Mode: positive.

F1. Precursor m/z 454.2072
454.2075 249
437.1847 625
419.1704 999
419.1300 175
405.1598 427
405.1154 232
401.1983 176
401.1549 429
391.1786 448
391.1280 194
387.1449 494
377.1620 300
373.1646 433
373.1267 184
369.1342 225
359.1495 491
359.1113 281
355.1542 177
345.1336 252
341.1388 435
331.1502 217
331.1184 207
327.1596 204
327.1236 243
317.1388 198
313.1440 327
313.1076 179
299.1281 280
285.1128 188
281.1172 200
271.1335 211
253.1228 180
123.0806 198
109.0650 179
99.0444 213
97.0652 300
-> Ion C22H32NO9+, likely [M+NH4]+ of C22H28O9; structure open. RT 328 s.
Assigned peaks: 97.0652 C6H9O+ | 99.0444 C5H7O2+ | 109.0650 C7H9O+ | 271.1335 C17H19O3+ (loss of C5H13NO6) | 313.1440 C19H21O4+ (loss of C3H11NO5) | 317.1388 C18H21O5+ (loss of C4H11NO4) | 327.1236 C19H19O5+ (loss of C3H13NO4) | 327.1596 C20H23O4+ (loss of C2H9NO5) | 341.1388 C20H21O5+ (loss of C2H11NO4) | 345.1336 C19H21O6+ (loss of C3H11NO3) | 355.1542 C21H23O5+ (loss of CH9NO4) | 359.1113 C19H19O7+ (loss of C3H13NO2) | 359.1495 C20H23O6+ (loss of C2H9NO3) | 369.1342 C21H21O6+ (loss of CH11NO3) | 373.1646 C21H25O6+ (loss of CH7NO3) | 387.1449 C21H23O7+ (loss of CH9NO2) | 419.1704 C22H27O8+ (loss of H2O + NH3) | 454.2075 C22H32NO9+ precursor

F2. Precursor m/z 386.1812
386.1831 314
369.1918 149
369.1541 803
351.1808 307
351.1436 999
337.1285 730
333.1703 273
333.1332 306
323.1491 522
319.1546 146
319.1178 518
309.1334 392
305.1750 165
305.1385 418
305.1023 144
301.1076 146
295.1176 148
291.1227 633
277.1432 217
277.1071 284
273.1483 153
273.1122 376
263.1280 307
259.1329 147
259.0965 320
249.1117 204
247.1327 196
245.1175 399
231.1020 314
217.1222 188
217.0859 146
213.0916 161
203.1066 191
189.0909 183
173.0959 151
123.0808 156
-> Ion C18H28NO8+, likely [M+NH4]+ of C18H24O8; structure open. RT 328 s.
Assigned peaks: 173.0959 C12H13O+ | 189.0909 C12H13O2+ (loss of C6H15NO6) | 203.1066 C13H15O2+ (loss of C5H13NO6) | 217.1222 C14H17O2+ (loss of C4H11NO6) | 245.1175 C15H17O3+ (loss of C3H11NO5) | 247.1327 C15H19O3+ (loss of C3H9NO5) | 249.1117 C14H17O4+ (loss of C4H11NO4) | 259.0965 C15H15O4+ (loss of C3H13NO4) | 259.1329 C16H19O3+ (loss of C2H9NO5) | 263.1280 C15H19O4+ (loss of C3H9NO4) | 273.1122 C16H17O4+ (loss of C2H11NO4) | 273.1483 C17H21O3+ (loss of CH7NO5) | 277.1071 C15H17O5+ (loss of C3H11NO3) | 277.1432 C16H21O4+ (loss of C2H7NO4) | 291.1227 C16H19O5+ (loss of C2H9NO3) | 295.1176 C15H19O6+ (loss of C3H9NO2) | 301.1076 C17H17O5+ (loss of CH11NO3) | 305.1023 C16H17O6+ (loss of C2H11NO2) | 305.1385 C17H21O5+ (loss of CH7NO3) | 309.1334 C16H21O6+ (loss of C2H7NO2) | 319.1178 C17H19O6+ (loss of CH9NO2) | 323.1491 C17H23O6+ (loss of CH5NO2) | 333.1332 C18H21O6+ (loss of 2 H2O + NH3) | 337.1285 C17H21O7+ (loss of CH7NO) | 351.1436 C18H23O7+ (loss of H2O + NH3) | 369.1541 C18H25O8+ (loss of NH3) | 386.1831 C18H28NO8+ precursor

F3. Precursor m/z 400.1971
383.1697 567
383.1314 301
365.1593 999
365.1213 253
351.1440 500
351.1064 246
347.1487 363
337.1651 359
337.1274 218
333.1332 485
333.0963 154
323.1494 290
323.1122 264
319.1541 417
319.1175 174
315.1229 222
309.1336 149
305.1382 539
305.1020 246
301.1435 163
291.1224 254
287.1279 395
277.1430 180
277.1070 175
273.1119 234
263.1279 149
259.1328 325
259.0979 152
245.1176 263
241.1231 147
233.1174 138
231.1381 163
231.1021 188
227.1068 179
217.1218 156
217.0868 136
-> Ion C19H30NO8+, likely [M+NH4]+ of C19H26O8; structure open. RT 329 s.
Assigned peaks: 217.0868 C13H13O3+ (loss of C6H17NO5) | 217.1218 C14H17O2+ (loss of C5H13NO6) | 231.1381 C15H19O2+ (loss of C4H11NO6) | 233.1174 C14H17O3+ (loss of C5H13NO5) | 241.1231 C16H17O2+ (loss of C3H13NO6) | 259.1328 C16H19O3+ (loss of C3H11NO5) | 263.1279 C15H19O4+ (loss of C4H11NO4) | 273.1119 C16H17O4+ (loss of C3H13NO4) | 277.1430 C16H21O4+ (loss of C3H9NO4) | 287.1279 C17H19O4+ (loss of C2H11NO4) | 291.1224 C16H19O5+ (loss of C3H11NO3) | 301.1435 C18H21O4+ (loss of CH9NO4) | 305.1020 C16H17O6+ (loss of C3H13NO2) | 305.1382 C17H21O5+ (loss of C2H9NO3) | 309.1336 C16H21O6+ (loss of C3H9NO2) | 315.1229 C18H19O5+ (loss of CH11NO3) | 319.1175 C17H19O6+ (loss of C2H11NO2) | 319.1541 C18H23O5+ (loss of CH7NO3) | 323.1122 C16H19O7+ (loss of C3H11NO) | 323.1494 C17H23O6+ (loss of C2H7NO2) | 333.1332 C18H21O6+ (loss of CH9NO2) | 337.1274 C17H21O7+ (loss of C2H9NO) | 337.1651 C18H25O6+ (loss of CH5NO2) | 347.1487 C19H23O6+ (loss of 2 H2O + NH3) | 351.1440 C18H23O7+ (loss of CH7NO) | 365.1593 C19H25O7+ (loss of H2O + NH3) | 383.1697 C19H27O8+ (loss of NH3)

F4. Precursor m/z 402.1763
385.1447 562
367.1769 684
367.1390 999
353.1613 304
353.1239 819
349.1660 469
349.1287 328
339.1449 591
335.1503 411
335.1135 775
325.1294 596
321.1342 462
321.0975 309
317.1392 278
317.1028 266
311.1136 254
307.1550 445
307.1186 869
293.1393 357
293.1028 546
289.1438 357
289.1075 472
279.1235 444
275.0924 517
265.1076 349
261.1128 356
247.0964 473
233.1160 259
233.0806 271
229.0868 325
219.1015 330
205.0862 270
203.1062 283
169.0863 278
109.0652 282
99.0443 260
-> Ion C18H28NO9+, likely [M+NH4]+ of C18H24O9; structure open. RT 330 s.
Assigned peaks: 99.0443 C5H7O2+ | 109.0652 C7H9O+ | 169.0863 C9H13O3+ | 203.1062 C13H15O2+ (loss of C5H13NO7) | 205.0862 C12H13O3+ (loss of C6H15NO6) | 219.1015 C13H15O3+ (loss of C5H13NO6) | 261.1128 C15H17O4+ (loss of C3H11NO5) | 265.1076 C14H17O5+ (loss of C4H11NO4) | 275.0924 C15H15O5+ (loss of C3H13NO4) | 279.1235 C15H19O5+ (loss of C3H9NO4) | 289.1075 C16H17O5+ (loss of C2H11NO4) | 289.1438 C17H21O4+ (loss of CH7NO5) | 293.1028 C15H17O6+ (loss of C3H11NO3) | 293.1393 C16H21O5+ (loss of C2H7NO4) | 307.1186 C16H19O6+ (loss of C2H9NO3) | 307.1550 C17H23O5+ (loss of CH5NO4) | 311.1136 C15H19O7+ (loss of C3H9NO2) | 317.1028 C17H17O6+ (loss of CH11NO3) | 321.0975 C16H17O7+ (loss of C2H11NO2) | 321.1342 C17H21O6+ (loss of CH7NO3) | 325.1294 C16H21O7+ (loss of C2H7NO2) | 335.1135 C17H19O7+ (loss of CH9NO2) | 339.1449 C17H23O7+ (loss of CH5NO2) | 349.1287 C18H21O7+ (loss of 2 H2O + NH3) | 353.1239 C17H21O8+ (loss of CH7NO) | 367.1390 C18H23O8+ (loss of H2O + NH3)

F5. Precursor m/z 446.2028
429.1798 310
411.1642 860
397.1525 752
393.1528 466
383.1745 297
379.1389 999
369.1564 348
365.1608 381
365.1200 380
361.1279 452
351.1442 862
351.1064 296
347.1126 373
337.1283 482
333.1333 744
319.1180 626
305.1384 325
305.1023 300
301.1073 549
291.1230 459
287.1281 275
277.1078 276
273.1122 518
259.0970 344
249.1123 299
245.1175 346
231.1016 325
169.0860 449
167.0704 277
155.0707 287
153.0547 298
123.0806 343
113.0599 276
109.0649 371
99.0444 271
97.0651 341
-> Ion C20H32NO10+, likely [M+NH4]+ of C20H28O10; structure open. RT 331 s.
Assigned peaks: 97.0651 C6H9O+ | 99.0444 C5H7O2+ | 109.0649 C7H9O+ | 113.0599 C6H9O2+ | 153.0547 C8H9O3+ | 155.0707 C8H11O3+ | 167.0704 C9H11O3+ | 169.0860 C9H13O3+ | 231.1016 C14H15O3+ | 245.1175 C15H17O3+ | 249.1123 C14H17O4+ (loss of C6H15NO6) | 287.1281 C17H19O4+ (loss of C3H13NO6) | 301.1073 C17H17O5+ (loss of C3H15NO5) | 305.1384 C17H21O5+ (loss of C3H11NO5) | 319.1180 C17H19O6+ (loss of C3H13NO4) | 333.1333 C18H21O6+ (loss of C2H11NO4) | 337.1283 C17H21O7+ (loss of C3H11NO3) | 347.1126 C18H19O7+ (loss of C2H13NO3) | 351.1064 C17H19O8+ (loss of C3H13NO2) | 351.1442 C18H23O7+ (loss of C2H9NO3) | 361.1279 C19H21O7+ (loss of CH11NO3) | 365.1608 C19H25O7+ (loss of CH7NO3) | 379.1389 C19H23O8+ (loss of CH9NO2) | 411.1642 C20H27O9+ (loss of H2O + NH3)

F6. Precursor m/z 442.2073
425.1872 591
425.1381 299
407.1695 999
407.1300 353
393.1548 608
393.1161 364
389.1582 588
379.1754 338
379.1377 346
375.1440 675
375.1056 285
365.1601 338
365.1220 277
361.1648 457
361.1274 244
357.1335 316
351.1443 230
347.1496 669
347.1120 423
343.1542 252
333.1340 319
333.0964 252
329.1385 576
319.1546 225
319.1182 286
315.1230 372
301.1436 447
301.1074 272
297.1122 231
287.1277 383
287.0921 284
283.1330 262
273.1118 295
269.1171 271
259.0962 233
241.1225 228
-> Ion C21H32NO9+, likely [M+NH4]+ of C21H28O9; structure open. RT 332 s.
Assigned peaks: 241.1225 C16H17O2+ | 283.1330 C18H19O3+ (loss of C3H13NO6) | 297.1122 C18H17O4+ (loss of C3H15NO5) | 301.1436 C18H21O4+ (loss of C3H11NO5) | 315.1230 C18H19O5+ (loss of C3H13NO4) | 319.1546 C18H23O5+ (loss of C3H9NO4) | 329.1385 C19H21O5+ (loss of C2H11NO4) | 333.1340 C18H21O6+ (loss of C3H11NO3) | 343.1542 C20H23O5+ (loss of CH9NO4) | 347.1120 C18H19O7+ (loss of C3H13NO2) | 347.1496 C19H23O6+ (loss of C2H9NO3) | 351.1443 C18H23O7+ (loss of C3H9NO2) | 357.1335 C20H21O6+ (loss of CH11NO3) | 361.1274 C19H21O7+ (loss of C2H11NO2) | 361.1648 C20H25O6+ (loss of CH7NO3) | 365.1220 C18H21O8+ (loss of C3H11NO) | 365.1601 C19H25O7+ (loss of C2H7NO2) | 375.1440 C20H23O7+ (loss of CH9NO2) | 379.1377 C19H23O8+ (loss of C2H9NO) | 379.1754 C20H27O7+ (loss of CH5NO2) | 389.1582 C21H25O7+ (loss of 2 H2O + NH3) | 393.1548 C20H25O8+ (loss of CH7NO) | 407.1695 C21H27O8+ (loss of H2O + NH3)

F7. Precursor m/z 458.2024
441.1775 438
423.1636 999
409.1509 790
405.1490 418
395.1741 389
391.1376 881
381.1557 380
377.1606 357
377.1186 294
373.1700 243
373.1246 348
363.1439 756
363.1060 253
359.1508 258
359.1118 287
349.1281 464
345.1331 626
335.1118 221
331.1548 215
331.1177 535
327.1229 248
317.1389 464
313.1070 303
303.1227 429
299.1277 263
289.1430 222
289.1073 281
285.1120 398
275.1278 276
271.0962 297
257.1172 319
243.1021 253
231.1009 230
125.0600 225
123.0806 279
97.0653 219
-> Ion C21H32NO10+, likely [M+NH4]+ of C21H28O10; structure open. RT 333 s.
Assigned peaks: 97.0653 C6H9O+ | 125.0600 C7H9O2+ | 231.1009 C14H15O3+ | 243.1021 C15H15O3+ | 275.1278 C16H19O4+ (loss of C5H13NO6) | 289.1430 C17H21O4+ (loss of C4H11NO6) | 299.1277 C18H19O4+ (loss of C3H13NO6) | 313.1070 C18H17O5+ (loss of C3H15NO5) | 317.1389 C18H21O5+ (loss of C3H11NO5) | 327.1229 C19H19O5+ (loss of C2H13NO5) | 331.1177 C18H19O6+ (loss of C3H13NO4) | 331.1548 C19H23O5+ (loss of C2H9NO5) | 345.1331 C19H21O6+ (loss of C2H11NO4) | 349.1281 C18H21O7+ (loss of C3H11NO3) | 359.1118 C19H19O7+ (loss of C2H13NO3) | 363.1439 C19H23O7+ (loss of C2H9NO3) | 377.1606 C20H25O7+ (loss of CH7NO3) | 381.1557 C19H25O8+ (loss of C2H7NO2) | 391.1376 C20H23O8+ (loss of CH9NO2) | 409.1509 C20H25O9+ (loss of CH7NO) | 423.1636 C21H27O9+ (loss of H2O + NH3) | 441.1775 C21H29O10+ (loss of NH3)

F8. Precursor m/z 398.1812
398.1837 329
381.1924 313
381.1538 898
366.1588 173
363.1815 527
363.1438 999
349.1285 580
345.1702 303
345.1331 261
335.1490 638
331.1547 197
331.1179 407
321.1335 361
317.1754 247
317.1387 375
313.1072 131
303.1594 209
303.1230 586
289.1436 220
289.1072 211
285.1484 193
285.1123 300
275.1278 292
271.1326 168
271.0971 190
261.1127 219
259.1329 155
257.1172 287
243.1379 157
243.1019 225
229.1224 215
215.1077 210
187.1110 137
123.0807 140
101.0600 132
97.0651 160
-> Ion C19H28NO8+, likely [M+NH4]+ of C19H24O8; structure open. RT 334 s.
Assigned peaks: 97.0651 C6H9O+ | 101.0600 C5H9O2+ | 187.1110 C13H15O+ | 215.1077 C14H15O2+ (loss of C5H13NO6) | 229.1224 C15H17O2+ (loss of C4H11NO6) | 243.1379 C16H19O2+ (loss of C3H9NO6) | 257.1172 C16H17O3+ (loss of C3H11NO5) | 259.1329 C16H19O3+ (loss of C3H9NO5) | 261.1127 C15H17O4+ (loss of C4H11NO4) | 271.0971 C16H15O4+ (loss of C3H13NO4) | 271.1326 C17H19O3+ (loss of C2H9NO5) | 275.1278 C16H19O4+ (loss of C3H9NO4) | 285.1123 C17H17O4+ (loss of C2H11NO4) | 285.1484 C18H21O3+ (loss of CH7NO5) | 289.1072 C16H17O5+ (loss of C3H11NO3) | 289.1436 C17H21O4+ (loss of C2H7NO4) | 303.1230 C17H19O5+ (loss of C2H9NO3) | 303.1594 C18H23O4+ (loss of CH5NO4) | 313.1072 C18H17O5+ (loss of CH11NO3) | 317.1387 C18H21O5+ (loss of CH7NO3) | 321.1335 C17H21O6+ (loss of C2H7NO2) | 331.1179 C18H19O6+ (loss of CH9NO2) | 335.1490 C18H23O6+ (loss of CH5NO2) | 345.1331 C19H21O6+ (loss of 2 H2O + NH3) | 349.1285 C18H21O7+ (loss of CH7NO) | 363.1438 C19H23O7+ (loss of H2O + NH3) | 381.1538 C19H25O8+ (loss of NH3) | 398.1837 C19H28NO8+ precursor

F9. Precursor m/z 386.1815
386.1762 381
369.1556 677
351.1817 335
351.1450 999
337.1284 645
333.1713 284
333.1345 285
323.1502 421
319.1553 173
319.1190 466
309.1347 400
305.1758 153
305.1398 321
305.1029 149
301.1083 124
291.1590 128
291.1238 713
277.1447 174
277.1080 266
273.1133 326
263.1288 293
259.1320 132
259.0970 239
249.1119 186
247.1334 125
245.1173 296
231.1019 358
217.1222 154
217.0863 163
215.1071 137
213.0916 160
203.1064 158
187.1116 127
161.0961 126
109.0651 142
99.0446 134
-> Ion C18H28NO8+, likely [M+NH4]+ of C18H24O8; structure open. RT 334 s.
Assigned peaks: 99.0446 C5H7O2+ | 109.0651 C7H9O+ | 161.0961 C11H13O+ | 187.1116 C13H15O+ (loss of C5H13NO7) | 203.1064 C13H15O2+ (loss of C5H13NO6) | 217.1222 C14H17O2+ (loss of C4H11NO6) | 245.1173 C15H17O3+ (loss of C3H11NO5) | 247.1334 C15H19O3+ (loss of C3H9NO5) | 249.1119 C14H17O4+ (loss of C4H11NO4) | 259.0970 C15H15O4+ (loss of C3H13NO4) | 259.1320 C16H19O3+ (loss of C2H9NO5) | 263.1288 C15H19O4+ (loss of C3H9NO4) | 273.1133 C16H17O4+ (loss of C2H11NO4) | 277.1080 C15H17O5+ (loss of C3H11NO3) | 291.1238 C16H19O5+ (loss of C2H9NO3) | 291.1590 C17H23O4+ (loss of CH5NO4) | 301.1083 C17H17O5+ (loss of CH11NO3) | 305.1029 C16H17O6+ (loss of C2H11NO2) | 309.1347 C16H21O6+ (loss of C2H7NO2) | 319.1190 C17H19O6+ (loss of CH9NO2) | 323.1502 C17H23O6+ (loss of CH5NO2) | 333.1345 C18H21O6+ (loss of 2 H2O + NH3) | 337.1284 C17H21O7+ (loss of CH7NO) | 351.1450 C18H23O7+ (loss of H2O + NH3) | 369.1556 C18H25O8+ (loss of NH3)

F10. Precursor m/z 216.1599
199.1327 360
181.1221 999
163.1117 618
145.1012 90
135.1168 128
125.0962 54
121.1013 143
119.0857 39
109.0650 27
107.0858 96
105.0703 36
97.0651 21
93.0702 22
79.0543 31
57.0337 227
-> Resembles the [M+NH4]+ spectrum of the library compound (CC(C)(O)C1CC=C(CCO)C(O)C1, m/z 218.1751); the precursor differs by -H2. So [M+NH4]+ of C11H18O3. The formula is firmer than the structure. RT 335 s.
Assigned peaks: 57.0337 C3H5O+ (loss of C8H17NO2) | 79.0543 C6H7+ (loss of C5H15NO3) | 93.0702 C7H9+ (loss of C4H13NO3) | 97.0651 C6H9O+ (loss of C5H13NO2) | 105.0703 C8H9+ (loss of C3H13NO3) | 107.0858 C8H11+ (loss of C3H11NO3) | 109.0650 C7H9O+ (loss of C4H13NO2) | 119.0857 C9H11+ (loss of C2H11NO3) | 125.0962 C8H13O+ (loss of C3H9NO2) | 145.1012 C11H13+ (loss of H9NO3) | 163.1117 C11H15O+ (loss of 2 H2O + NH3) | 181.1221 C11H17O2+ (loss of H2O + NH3)

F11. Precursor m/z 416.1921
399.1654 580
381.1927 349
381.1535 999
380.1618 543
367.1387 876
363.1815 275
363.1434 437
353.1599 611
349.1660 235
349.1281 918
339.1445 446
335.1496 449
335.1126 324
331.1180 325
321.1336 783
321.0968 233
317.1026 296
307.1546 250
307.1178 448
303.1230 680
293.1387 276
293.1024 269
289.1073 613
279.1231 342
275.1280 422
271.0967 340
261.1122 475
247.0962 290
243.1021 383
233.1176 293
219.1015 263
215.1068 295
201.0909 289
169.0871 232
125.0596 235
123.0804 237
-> Ion C19H30NO9+, likely [M+NH4]+ of C19H26O9; structure open. RT 335 s.
Assigned peaks: 125.0596 C7H9O2+ | 201.0909 C13H13O2+ | 215.1068 C14H15O2+ | 219.1015 C13H15O3+ (loss of C6H15NO6) | 233.1176 C14H17O3+ (loss of C5H13NO6) | 271.0967 C16H15O4+ (loss of C3H15NO5) | 275.1280 C16H19O4+ (loss of C3H11NO5) | 279.1231 C15H19O5+ (loss of C4H11NO4) | 289.1073 C16H17O5+ (loss of C3H13NO4) | 293.1387 C16H21O5+ (loss of C3H9NO4) | 303.1230 C17H19O5+ (loss of C2H11NO4) | 307.1178 C16H19O6+ (loss of C3H11NO3) | 307.1546 C17H23O5+ (loss of C2H7NO4) | 317.1026 C17H17O6+ (loss of C2H13NO3) | 321.0968 C16H17O7+ (loss of C3H13NO2) | 321.1336 C17H21O6+ (loss of C2H9NO3) | 331.1180 C18H19O6+ (loss of CH11NO3) | 335.1126 C17H19O7+ (loss of C2H11NO2) | 335.1496 C18H23O6+ (loss of CH7NO3) | 339.1445 C17H23O7+ (loss of C2H7NO2) | 349.1281 C18H21O7+ (loss of CH9NO2) | 353.1599 C18H25O7+ (loss of CH5NO2) | 363.1434 C19H23O7+ (loss of 2 H2O + NH3) | 367.1387 C18H23O8+ (loss of CH7NO) | 381.1535 C19H25O8+ (loss of H2O + NH3) | 399.1654 C19H27O9+ (loss of NH3)

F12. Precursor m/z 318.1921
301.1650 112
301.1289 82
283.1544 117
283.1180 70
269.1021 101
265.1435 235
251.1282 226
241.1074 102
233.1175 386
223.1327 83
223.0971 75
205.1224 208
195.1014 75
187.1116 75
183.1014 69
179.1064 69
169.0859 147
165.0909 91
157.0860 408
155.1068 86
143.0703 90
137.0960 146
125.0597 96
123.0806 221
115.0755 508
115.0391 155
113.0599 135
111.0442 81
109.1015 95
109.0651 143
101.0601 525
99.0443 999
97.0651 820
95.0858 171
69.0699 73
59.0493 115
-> Ion formula C15H28NO6+; adduct and structure open. RT 335 s.
Assigned peaks: 59.0493 C3H7O+ | 69.0699 C5H9+ | 95.0858 C7H11+ | 97.0651 C6H9O+ | 99.0443 C5H7O2+ | 101.0601 C5H9O2+ | 109.0651 C7H9O+ | 109.1015 C8H13+ | 111.0442 C6H7O2+ | 113.0599 C6H9O2+ | 115.0391 C5H7O3+ | 115.0755 C6H11O2+ | 125.0597 C7H9O2+ (loss of C8H19NO4) | 143.0703 C7H11O3+ (loss of C8H17NO3) | 155.1068 C9H15O2+ (loss of C6H13NO4) | 157.0860 C8H13O3+ (loss of C7H15NO3) | 165.0909 C10H13O2+ (loss of C5H15NO4) | 169.0859 C9H13O3+ (loss of C6H15NO3) | 183.1014 C10H15O3+ (loss of C5H13NO3) | 187.1116 C13H15O+ (loss of C2H13NO5) | 205.1224 C13H17O2+ (loss of C2H11NO4) | 223.0971 C12H15O4+ (loss of C3H13NO2) | 223.1327 C13H19O3+ (loss of C2H9NO3) | 233.1175 C14H17O3+ (loss of CH11NO3) | 241.1074 C12H17O5+ (loss of C3H11NO) | 251.1282 C14H19O4+ (loss of CH9NO2) | 265.1435 C15H21O4+ (loss of 2 H2O + NH3) | 283.1544 C15H23O5+ (loss of H2O + NH3) | 301.1650 C15H25O6+ (loss of NH3)

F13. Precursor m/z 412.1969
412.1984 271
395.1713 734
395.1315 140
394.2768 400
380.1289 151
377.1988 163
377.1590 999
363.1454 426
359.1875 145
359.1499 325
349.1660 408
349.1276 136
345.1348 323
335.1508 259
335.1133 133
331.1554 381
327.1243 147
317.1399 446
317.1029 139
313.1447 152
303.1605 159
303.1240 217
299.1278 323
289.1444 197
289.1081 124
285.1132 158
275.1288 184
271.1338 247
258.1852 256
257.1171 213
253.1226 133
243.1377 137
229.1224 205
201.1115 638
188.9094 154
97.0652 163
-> Ion formula C20H30NO8+; adduct and structure open. RT 335 s.
Assigned peaks: 97.0652 C6H9O+ | 201.1115 C10H17O4+ | 229.1224 C15H17O2+ (loss of C5H13NO6) | 243.1377 C16H19O2+ (loss of C4H11NO6) | 253.1226 C17H17O2+ (loss of C3H13NO6) | 258.1852 C17H24NO+ (loss of C3H6O7) | 271.1338 C17H19O3+ (loss of C3H11NO5) | 275.1288 C16H19O4+ (loss of C4H11NO4) | 285.1132 C17H17O4+ (loss of C3H13NO4) | 289.1444 C17H21O4+ (loss of C3H9NO4) | 299.1278 C18H19O4+ (loss of C2H11NO4) | 303.1240 C17H19O5+ (loss of C3H11NO3) | 313.1447 C19H21O4+ (loss of CH9NO4) | 317.1029 C17H17O6+ (loss of C3H13NO2) | 331.1554 C19H23O5+ (loss of CH7NO3) | 335.1133 C17H19O7+ (loss of C3H11NO) | 345.1348 C19H21O6+ (loss of CH9NO2) | 349.1276 C18H21O7+ (loss of C2H9NO) | 349.1660 C19H25O6+ (loss of CH5NO2) | 359.1499 C20H23O6+ (loss of 2 H2O + NH3) | 363.1454 C19H23O7+ (loss of CH7NO) | 377.1590 C20H25O7+ (loss of H2O + NH3) | 395.1713 C20H27O8+ (loss of NH3) | 412.1984 C20H30NO8+ precursor

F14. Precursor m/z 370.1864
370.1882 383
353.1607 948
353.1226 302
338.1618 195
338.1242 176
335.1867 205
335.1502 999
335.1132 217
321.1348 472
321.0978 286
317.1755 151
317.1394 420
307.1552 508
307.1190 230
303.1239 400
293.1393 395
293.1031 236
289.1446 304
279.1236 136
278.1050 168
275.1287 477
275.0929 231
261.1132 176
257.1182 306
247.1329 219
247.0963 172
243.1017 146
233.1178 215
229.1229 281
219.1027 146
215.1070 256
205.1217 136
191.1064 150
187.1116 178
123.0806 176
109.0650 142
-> Ion C18H28NO7+, likely [M+NH4]+ of C18H24O7; structure open. RT 336 s.
Assigned peaks: 109.0650 C7H9O+ | 187.1116 C13H15O+ (loss of C5H13NO6) | 191.1064 C12H15O2+ (loss of C6H13NO5) | 205.1217 C13H17O2+ (loss of C5H11NO5) | 229.1229 C15H17O2+ (loss of C3H11NO5) | 233.1178 C14H17O3+ (loss of C4H11NO4) | 243.1017 C15H15O3+ (loss of C3H13NO4) | 247.1329 C15H19O3+ (loss of C3H9NO4) | 257.1182 C16H17O3+ (loss of C2H11NO4) | 261.1132 C15H17O4+ (loss of C3H11NO3) | 275.1287 C16H19O4+ (loss of C2H9NO3) | 279.1236 C15H19O5+ (loss of C3H9NO2) | 289.1446 C17H21O4+ (loss of CH7NO3) | 293.1031 C15H17O6+ (loss of C3H11NO) | 293.1393 C16H21O5+ (loss of C2H7NO2) | 303.1239 C17H19O5+ (loss of CH9NO2) | 307.1552 C17H23O5+ (loss of CH5NO2) | 317.1394 C18H21O5+ (loss of 2 H2O + NH3) | 335.1502 C18H23O6+ (loss of H2O + NH3) | 353.1607 C18H25O7+ (loss of NH3) | 370.1882 C18H28NO7+ precursor

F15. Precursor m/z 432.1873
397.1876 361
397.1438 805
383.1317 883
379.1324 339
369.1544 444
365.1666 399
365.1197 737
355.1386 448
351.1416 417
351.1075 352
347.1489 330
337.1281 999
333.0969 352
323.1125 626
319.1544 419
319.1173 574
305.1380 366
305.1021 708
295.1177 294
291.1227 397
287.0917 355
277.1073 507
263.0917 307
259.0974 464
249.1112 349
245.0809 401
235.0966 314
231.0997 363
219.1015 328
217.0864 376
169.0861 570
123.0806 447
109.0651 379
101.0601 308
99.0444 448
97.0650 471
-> Ion C19H30NO10+, likely [M+NH4]+ of C19H26O10; structure open. RT 337 s.
Assigned peaks: 97.0650 C6H9O+ | 99.0444 C5H7O2+ | 101.0601 C5H9O2+ | 109.0651 C7H9O+ | 169.0861 C9H13O3+ | 217.0864 C13H13O3+ | 219.1015 C13H15O3+ | 235.0966 C13H15O4+ (loss of C6H15NO6) | 287.0917 C16H15O5+ (loss of C3H15NO5) | 291.1227 C16H19O5+ (loss of C3H11NO5) | 295.1177 C15H19O6+ (loss of C4H11NO4) | 305.1021 C16H17O6+ (loss of C3H13NO4) | 305.1380 C17H21O5+ (loss of C2H9NO5) | 319.1173 C17H19O6+ (loss of C2H11NO4) | 319.1544 C18H23O5+ (loss of CH7NO5) | 323.1125 C16H19O7+ (loss of C3H11NO3) | 333.0969 C17H17O7+ (loss of C2H13NO3) | 337.1281 C17H21O7+ (loss of C2H9NO3) | 351.1075 C17H19O8+ (loss of C2H11NO2) | 355.1386 C17H23O8+ (loss of C2H7NO2) | 369.1544 C18H25O8+ (loss of CH5NO2)

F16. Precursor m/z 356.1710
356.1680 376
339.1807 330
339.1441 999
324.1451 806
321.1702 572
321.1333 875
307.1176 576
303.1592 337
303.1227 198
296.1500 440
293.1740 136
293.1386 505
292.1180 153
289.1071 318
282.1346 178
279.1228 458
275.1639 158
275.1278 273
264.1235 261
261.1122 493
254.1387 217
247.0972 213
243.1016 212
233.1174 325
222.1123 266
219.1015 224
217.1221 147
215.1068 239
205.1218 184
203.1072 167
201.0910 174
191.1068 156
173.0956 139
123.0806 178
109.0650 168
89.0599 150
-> Ion formula C17H26NO7+; adduct and structure open. RT 338 s.
Assigned peaks: 89.0599 C4H9O2+ | 109.0650 C7H9O+ | 173.0956 C12H13O+ (loss of C5H13NO6) | 191.1068 C12H15O2+ (loss of C5H11NO5) | 203.1072 C13H15O2+ (loss of C4H11NO5) | 205.1218 C13H17O2+ (loss of C4H9NO5) | 215.1068 C14H15O2+ (loss of C3H11NO5) | 217.1221 C14H17O2+ (loss of C3H9NO5) | 219.1015 C13H15O3+ (loss of C4H11NO4) | 222.1123 C12H16NO3+ (loss of C5H10O4) | 233.1174 C14H17O3+ (loss of C3H9NO4) | 243.1016 C15H15O3+ (loss of C2H11NO4) | 247.0972 C14H15O4+ (loss of C3H11NO3) | 254.1387 C13H20NO4+ (loss of C4H6O3) | 261.1122 C15H17O4+ (loss of C2H9NO3) | 264.1235 C14H18NO4+ (loss of C3H8O3) | 275.1278 C16H19O4+ (loss of CH7NO3) | 279.1228 C15H19O5+ (loss of C2H7NO2) | 282.1346 C14H20NO5+ (loss of C3H6O2) | 289.1071 C16H17O5+ (loss of CH9NO2) | 292.1180 C15H18NO5+ (loss of C2H8O2) | 293.1386 C16H21O5+ (loss of CH5NO2) | 296.1500 C15H22NO5+ (loss of C2H4O2) | 303.1227 C17H19O5+ (loss of 2 H2O + NH3) | 307.1176 C16H19O6+ (loss of CH7NO) | 321.1333 C17H21O6+ (loss of H2O + NH3) | 324.1451 C16H22NO6+ (loss of CH4O) | 339.1441 C17H23O7+ (loss of NH3) | 356.1680 C17H26NO7+ precursor

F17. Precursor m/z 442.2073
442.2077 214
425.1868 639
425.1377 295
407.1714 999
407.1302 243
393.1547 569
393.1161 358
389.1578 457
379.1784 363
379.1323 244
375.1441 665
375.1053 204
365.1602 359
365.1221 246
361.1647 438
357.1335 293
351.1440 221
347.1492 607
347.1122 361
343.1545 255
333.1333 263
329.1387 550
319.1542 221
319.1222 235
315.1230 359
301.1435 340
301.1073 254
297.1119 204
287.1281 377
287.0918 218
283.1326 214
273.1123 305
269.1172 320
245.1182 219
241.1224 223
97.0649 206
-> Ion C21H32NO9+, likely [M+NH4]+ of C21H28O9; structure open. RT 339 s.
Assigned peaks: 97.0649 C6H9O+ | 241.1224 C16H17O2+ | 245.1182 C15H17O3+ (loss of C6H15NO6) | 283.1326 C18H19O3+ (loss of C3H13NO6) | 297.1119 C18H17O4+ (loss of C3H15NO5) | 301.1435 C18H21O4+ (loss of C3H11NO5) | 315.1230 C18H19O5+ (loss of C3H13NO4) | 319.1542 C18H23O5+ (loss of C3H9NO4) | 329.1387 C19H21O5+ (loss of C2H11NO4) | 333.1333 C18H21O6+ (loss of C3H11NO3) | 343.1545 C20H23O5+ (loss of CH9NO4) | 347.1122 C18H19O7+ (loss of C3H13NO2) | 347.1492 C19H23O6+ (loss of C2H9NO3) | 351.1440 C18H23O7+ (loss of C3H9NO2) | 357.1335 C20H21O6+ (loss of CH11NO3) | 361.1647 C20H25O6+ (loss of CH7NO3) | 365.1221 C18H21O8+ (loss of C3H11NO) | 365.1602 C19H25O7+ (loss of C2H7NO2) | 375.1441 C20H23O7+ (loss of CH9NO2) | 393.1547 C20H25O8+ (loss of CH7NO) | 407.1714 C21H27O8+ (loss of H2O + NH3) | 442.2077 C21H32NO9+ precursor

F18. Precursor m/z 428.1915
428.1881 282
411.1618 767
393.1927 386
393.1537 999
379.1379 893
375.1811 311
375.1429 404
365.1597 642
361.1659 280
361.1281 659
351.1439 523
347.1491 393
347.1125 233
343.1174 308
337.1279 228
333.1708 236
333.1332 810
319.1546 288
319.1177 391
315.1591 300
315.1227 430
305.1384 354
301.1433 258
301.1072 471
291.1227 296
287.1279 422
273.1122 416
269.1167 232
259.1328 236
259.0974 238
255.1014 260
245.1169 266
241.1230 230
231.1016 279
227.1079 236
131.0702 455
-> Ion C20H30NO9+, likely [M+NH4]+ of C20H26O9; structure open. RT 339 s.
Assigned peaks: 131.0702 C6H11O3+ | 231.1016 C14H15O3+ (loss of C6H15NO6) | 245.1169 C15H17O3+ (loss of C5H13NO6) | 259.1328 C16H19O3+ (loss of C4H11NO6) | 269.1167 C17H17O3+ (loss of C3H13NO6) | 287.1279 C17H19O4+ (loss of C3H11NO5) | 291.1227 C16H19O5+ (loss of C4H11NO4) | 301.1072 C17H17O5+ (loss of C3H13NO4) | 301.1433 C18H21O4+ (loss of C2H9NO5) | 305.1384 C17H21O5+ (loss of C3H9NO4) | 315.1227 C18H19O5+ (loss of C2H11NO4) | 315.1591 C19H23O4+ (loss of CH7NO5) | 319.1177 C17H19O6+ (loss of C3H11NO3) | 319.1546 C18H23O5+ (loss of C2H7NO4) | 333.1332 C18H21O6+ (loss of C2H9NO3) | 333.1708 C19H25O5+ (loss of CH5NO4) | 337.1279 C17H21O7+ (loss of C3H9NO2) | 343.1174 C19H19O6+ (loss of CH11NO3) | 347.1125 C18H19O7+ (loss of C2H11NO2) | 347.1491 C19H23O6+ (loss of CH7NO3) | 351.1439 C18H23O7+ (loss of C2H7NO2) | 361.1281 C19H21O7+ (loss of CH9NO2) | 365.1597 C19H25O7+ (loss of CH5NO2) | 375.1429 C20H23O7+ (loss of 2 H2O + NH3) | 379.1379 C19H23O8+ (loss of CH7NO) | 393.1537 C20H25O8+ (loss of H2O + NH3) | 428.1881 C20H30NO9+ precursor

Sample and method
Listed for the study as a whole: environmental samples, Synechococcus
Mass spectrometer: Q Exactive
This injection: material: marine DOM extract only; method: positive mode, Q Exactive, MS2 DDA
Dataset: DOM LCMS Interlab Ring Trial - Lab 2
